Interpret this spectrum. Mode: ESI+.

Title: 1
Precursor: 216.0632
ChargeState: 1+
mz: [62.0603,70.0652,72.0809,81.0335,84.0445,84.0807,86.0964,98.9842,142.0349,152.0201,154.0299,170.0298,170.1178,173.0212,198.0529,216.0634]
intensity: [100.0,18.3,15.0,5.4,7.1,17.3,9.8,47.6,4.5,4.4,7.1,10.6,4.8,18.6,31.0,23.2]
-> Best structure, with high confidence: glycerol-3-phosphoethanolamine, NCCOP(=O)(O)OCC(O)CO (C5H14NO6P, [M+H]+). Observed at 31 s.
Structure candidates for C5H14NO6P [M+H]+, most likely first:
- glycerol-3-phosphoethanolamine, NCCOP(=O)(O)OCC(O)CO: 0.91
- other: 0.09
Peak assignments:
- 216.0634 C5H15NO6P+ (precursor)
- 198.0529 C5H13NO5P+ loss of H2O
- 173.0212 C3H10O6P+ loss of C2H5N
- 98.9842 H4O4P+
- 86.0964 C5H12N+
- 84.0807 C5H10N+
- 84.0445 C4H6NO+
- 81.0335 C5H5O+
- 72.0809 C4H10N+
- 70.0652 C4H8N+
- 62.0603 C2H8NO+

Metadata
Source: Mus musculus
MS platform: Q Exactive
Health: Chagas disease
Method: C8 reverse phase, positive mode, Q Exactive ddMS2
Time: 12 days post infection
Setting: ileum
Treatment: Trypanosoma cruzi infection
Material: small intestine tissue
Distance from anus: 10 cm
Project: Mice GIMap Small-Intestine Positive
